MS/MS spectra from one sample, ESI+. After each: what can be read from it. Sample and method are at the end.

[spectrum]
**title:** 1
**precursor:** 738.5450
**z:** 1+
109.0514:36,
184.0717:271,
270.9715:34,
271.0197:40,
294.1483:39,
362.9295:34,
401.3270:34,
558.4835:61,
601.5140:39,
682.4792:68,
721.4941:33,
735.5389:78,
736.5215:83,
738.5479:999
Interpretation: Assigned ions: 682.4792 C38H69NO7P+, 184.0717 C5H15NO4P+. Lipid: PC O-34:5 (C42H76NO7P, [M+H]+). Eluted at 8.5 min.

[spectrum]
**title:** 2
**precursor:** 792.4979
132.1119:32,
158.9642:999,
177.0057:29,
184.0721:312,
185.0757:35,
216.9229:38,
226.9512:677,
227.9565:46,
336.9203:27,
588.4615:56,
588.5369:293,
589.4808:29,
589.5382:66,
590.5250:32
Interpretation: No confident match or formula. Eluted at 9.9 min.

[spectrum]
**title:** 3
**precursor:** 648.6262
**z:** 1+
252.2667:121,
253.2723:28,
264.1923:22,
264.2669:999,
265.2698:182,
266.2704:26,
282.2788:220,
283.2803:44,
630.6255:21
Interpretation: Peaks explained: 282.2788 C18H36NO+, 264.2669 C18H34N+. Lipid: Cer 18:1;O2/24:1 (C42H81NO3, [M+H]+). Eluted at 11.5 min.

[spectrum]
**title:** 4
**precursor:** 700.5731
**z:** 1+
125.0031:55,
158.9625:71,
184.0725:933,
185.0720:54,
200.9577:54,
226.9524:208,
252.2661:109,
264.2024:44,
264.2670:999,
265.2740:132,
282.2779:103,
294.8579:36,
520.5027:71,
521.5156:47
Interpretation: Main product ions: 282.2779 C18H36NO+, 264.2670 C18H34N+, 252.2661 C17H34N+. Head-group and chain ions give hexosylceramide: HexCer 18:1;O2/16:0, C40H77NO8, [M+H]+. Eluted at 8.7 min.

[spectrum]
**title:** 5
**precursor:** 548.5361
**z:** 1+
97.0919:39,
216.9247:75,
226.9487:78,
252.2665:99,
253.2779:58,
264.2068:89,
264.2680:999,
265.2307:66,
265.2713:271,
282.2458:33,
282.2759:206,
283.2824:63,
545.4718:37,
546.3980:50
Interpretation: Fragment formulas: 282.2759 C18H36NO+, 264.2680 C18H34N+. Lipid: Cer 18:1;O2/18:0 (C36H71NO3, [M+H-H2O]+). Eluted at 10.0 min.

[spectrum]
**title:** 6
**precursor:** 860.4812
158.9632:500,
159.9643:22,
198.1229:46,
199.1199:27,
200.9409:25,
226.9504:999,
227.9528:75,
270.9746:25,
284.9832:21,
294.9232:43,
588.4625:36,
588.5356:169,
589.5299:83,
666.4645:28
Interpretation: Unknown. Eluted at 10.0 min.

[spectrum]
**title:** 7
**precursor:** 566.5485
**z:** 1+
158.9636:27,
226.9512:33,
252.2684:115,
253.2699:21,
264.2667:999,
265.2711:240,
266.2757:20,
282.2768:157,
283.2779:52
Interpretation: Peaks explained: 282.2768 C18H36NO+, 264.2667 C18H34N+, 252.2684 C17H34N+. ceramide; Cer 18:1;O2/18:0; C36H71NO3; [M+H]+. Eluted at 9.9 min.

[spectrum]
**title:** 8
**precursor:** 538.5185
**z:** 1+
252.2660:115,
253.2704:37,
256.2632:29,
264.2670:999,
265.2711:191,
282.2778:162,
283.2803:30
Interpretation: Fragment formulas: 282.2778 C18H36NO+, 264.2670 C18H34N+, 252.2660 C17H34N+. Level 3: Cer 18:1;O2/16:0 | C34H67NO3 | [M+H]+. Eluted at 9.4 min.

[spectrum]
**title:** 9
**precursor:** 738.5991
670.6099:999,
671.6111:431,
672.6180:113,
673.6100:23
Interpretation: Unknown. Eluted at 11.5 min.

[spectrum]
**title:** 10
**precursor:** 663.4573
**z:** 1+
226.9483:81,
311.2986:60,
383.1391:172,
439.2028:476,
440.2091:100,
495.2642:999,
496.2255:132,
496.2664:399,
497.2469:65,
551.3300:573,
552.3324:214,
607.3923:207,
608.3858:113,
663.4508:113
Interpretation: Fragment formulas: 551.3300 C34H48O4P+, 495.2642 C30H40O4P+. Formula C42H63O4P, ion [M+H]+. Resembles Tris(2,4-di-tert-butylphenyl)phosphate (CC(C)(C)c1ccc(OP(=O)(Oc2ccc(C(C)(C)C)cc2C(C)(C)C)Oc2ccc(C(C)(C)C)cc2C(C)(C)C)c(C(C)(C)C)c1) but not peak for peak; possibly an isomer. Eluted at 9.9 min.

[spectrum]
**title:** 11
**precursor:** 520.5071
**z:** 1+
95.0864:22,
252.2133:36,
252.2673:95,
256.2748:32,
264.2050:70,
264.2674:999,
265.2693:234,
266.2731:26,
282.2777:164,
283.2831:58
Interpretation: Fragments: 282.2777 C18H36NO+, 264.2674 C18H34N+. Level 3: Cer 18:1;O2/16:0 | C34H67NO3 | [M+H-H2O]+. Eluted at 9.4 min.

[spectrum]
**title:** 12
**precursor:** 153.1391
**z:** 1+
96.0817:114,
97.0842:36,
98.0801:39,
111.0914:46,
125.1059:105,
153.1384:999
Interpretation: Composition C9H17N2+; not identified further. Estimated probability 1.00. Eluted at 11.4 min.

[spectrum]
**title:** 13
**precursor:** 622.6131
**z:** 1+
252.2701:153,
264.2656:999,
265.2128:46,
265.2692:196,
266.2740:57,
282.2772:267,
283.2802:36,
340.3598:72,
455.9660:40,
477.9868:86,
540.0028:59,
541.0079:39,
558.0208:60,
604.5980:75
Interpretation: Peaks explained: 282.2772 C18H36NO+, 264.2656 C18H34N+, 252.2701 C17H34N+. [M+H]+ of Cer 18:1;O2/22:0, C40H79NO3 (rule-based lipid annotation). Eluted at 11.5 min.

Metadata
Source given for the study: animalia
Acquired on: maXis
Preparation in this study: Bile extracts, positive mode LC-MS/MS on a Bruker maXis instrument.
Material: bile
Method: positive mode LC-MS/MS, maXis
Project: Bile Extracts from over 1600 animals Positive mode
